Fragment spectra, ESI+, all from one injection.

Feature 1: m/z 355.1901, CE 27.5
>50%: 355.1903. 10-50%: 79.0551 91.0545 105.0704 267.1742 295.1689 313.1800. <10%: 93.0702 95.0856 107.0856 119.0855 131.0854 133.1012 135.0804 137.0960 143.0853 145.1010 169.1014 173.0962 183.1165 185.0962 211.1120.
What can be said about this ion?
The ion is C22H27O4+. Estimated probability 1.00.
Fragment ions: 79.0551 C6H7+; 91.0545 C7H7+; 93.0702 C7H9+; 95.0856 C7H11+; 105.0704 C8H9+; 107.0856 C8H11+; 119.0855 C9H11+; 131.0854 C10H11+; 133.1012 C10H13+; 135.0804 C9H11O+; 137.0960 C9H13O+; 143.0853 C11H11+; 145.1010 C11H13+; 169.1014 C13H13+ loss of C9H14O4; 173.0962 C12H13O+ loss of C10H14O3; 183.1165 C14H15+ loss of C8H12O4; 185.0962 C13H13O+ loss of C9H14O3; 211.1120 C15H15O+ loss of C7H12O3; 267.1742 C19H23O+ loss of C3H4O3; 295.1689 C20H23O2+ loss of C2H4O2; 313.1800 C20H25O3+ loss of C2H2O; 355.1903 C22H27O4+ precursor

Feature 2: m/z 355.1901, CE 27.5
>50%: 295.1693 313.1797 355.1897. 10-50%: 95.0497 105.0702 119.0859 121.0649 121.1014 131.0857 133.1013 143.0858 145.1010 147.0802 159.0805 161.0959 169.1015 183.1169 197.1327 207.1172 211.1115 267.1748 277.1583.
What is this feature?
The ion is C22H27O4+. Estimated probability 1.00.
Fragment ions: 95.0497 C6H7O+; 105.0702 C8H9+; 119.0859 C9H11+; 121.0649 C8H9O+; 121.1014 C9H13+; 131.0857 C10H11+; 133.1013 C10H13+; 143.0858 C11H11+; 145.1010 C11H13+; 147.0802 C10H11O+; 159.0805 C11H11O+ loss of C11H16O3; 161.0959 C11H13O+ loss of C11H14O3; 169.1015 C13H13+ loss of C9H14O4; 183.1169 C14H15+ loss of C8H12O4; 197.1327 C15H17+ loss of C7H10O4; 207.1172 C16H15+ loss of C6H12O4; 211.1115 C15H15O+ loss of C7H12O3; 267.1748 C19H23O+ loss of C3H4O3; 277.1583 C20H21O+ loss of C2H6O3; 295.1693 C20H23O2+ loss of C2H4O2; 313.1797 C20H25O3+ loss of C2H2O; 355.1897 C22H27O4+ precursor

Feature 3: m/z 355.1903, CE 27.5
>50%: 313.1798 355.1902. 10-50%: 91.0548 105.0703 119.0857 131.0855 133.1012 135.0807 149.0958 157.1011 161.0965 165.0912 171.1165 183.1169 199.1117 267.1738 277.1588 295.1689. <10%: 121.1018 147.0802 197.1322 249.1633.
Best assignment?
The ion is C22H27O4+. Estimated probability 1.00.
Fragment ions: 91.0548 C7H7+; 105.0703 C8H9+; 119.0857 C9H11+; 121.1018 C9H13+; 131.0855 C10H11+; 133.1012 C10H13+; 135.0807 C9H11O+; 147.0802 C10H11O+; 149.0958 C10H13O+; 157.1011 C12H13+ loss of C10H14O4; 161.0965 C11H13O+ loss of C11H14O3; 165.0912 C10H13O2+ loss of C12H14O2; 171.1165 C13H15+ loss of C9H12O4; 183.1169 C14H15+ loss of C8H12O4; 197.1322 C15H17+ loss of C7H10O4; 199.1117 C14H15O+ loss of C8H12O3; 249.1633 C19H21+ loss of C3H6O4; 267.1738 C19H23O+ loss of C3H4O3; 277.1588 C20H21O+ loss of C2H6O3; 295.1689 C20H23O2+ loss of C2H4O2; 313.1798 C20H25O3+ loss of C2H2O; 355.1902 C22H27O4+ precursor

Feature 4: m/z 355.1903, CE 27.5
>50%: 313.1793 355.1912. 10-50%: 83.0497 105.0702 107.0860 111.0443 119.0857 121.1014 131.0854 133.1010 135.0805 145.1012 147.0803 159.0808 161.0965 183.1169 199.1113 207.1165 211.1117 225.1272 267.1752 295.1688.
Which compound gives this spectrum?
The ion is C22H27O4+. Estimated probability 1.00.
Fragment ions: 83.0497 C5H7O+; 105.0702 C8H9+; 107.0860 C8H11+; 111.0443 C6H7O2+; 119.0857 C9H11+; 121.1014 C9H13+; 131.0854 C10H11+; 133.1010 C10H13+; 135.0805 C9H11O+; 145.1012 C11H13+; 147.0803 C10H11O+; 159.0808 C11H11O+ loss of C11H16O3; 161.0965 C11H13O+ loss of C11H14O3; 183.1169 C14H15+ loss of C8H12O4; 199.1113 C14H15O+ loss of C8H12O3; 207.1165 C16H15+ loss of C6H12O4; 211.1117 C15H15O+ loss of C7H12O3; 225.1272 C16H17O+ loss of C6H10O3; 267.1752 C19H23O+ loss of C3H4O3; 295.1688 C20H23O2+ loss of C2H4O2; 313.1793 C20H25O3+ loss of C2H2O; 355.1912 C22H27O4+ precursor

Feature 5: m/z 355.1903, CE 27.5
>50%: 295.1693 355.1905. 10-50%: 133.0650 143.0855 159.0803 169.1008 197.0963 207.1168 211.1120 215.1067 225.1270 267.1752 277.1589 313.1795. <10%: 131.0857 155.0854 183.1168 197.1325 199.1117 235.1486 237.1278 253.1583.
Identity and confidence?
The ion is C22H27O4+. Estimated probability 1.00.
Fragment ions: 131.0857 C10H11+; 133.0650 C9H9O+; 143.0855 C11H11+; 155.0854 C12H11+; 159.0803 C11H11O+ loss of C11H16O3; 169.1008 C13H13+ loss of C9H14O4; 183.1168 C14H15+ loss of C8H12O4; 197.0963 C14H13O+ loss of C8H14O3; 197.1325 C15H17+ loss of C7H10O4; 199.1117 C14H15O+ loss of C8H12O3; 207.1168 C16H15+ loss of C6H12O4; 211.1120 C15H15O+ loss of C7H12O3; 215.1067 C14H15O2+ loss of C8H12O2; 225.1270 C16H17O+ loss of C6H10O3; 235.1486 C18H19+ loss of C4H8O4; 237.1278 C17H17O+ loss of C5H10O3; 253.1583 C18H21O+ loss of C4H6O3; 267.1752 C19H23O+ loss of C3H4O3; 277.1589 C20H21O+ loss of C2H6O3; 295.1693 C20H23O2+ loss of C2H4O2; 313.1795 C20H25O3+ loss of C2H2O; 355.1905 C22H27O4+ precursor

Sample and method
Study organism: Taxus wallichiana var. chinensis
Instrument: Q Exactive
Project: Reference metabolome of Taxus wallichiana var. chinensis, several tissues, redundant spectra removed
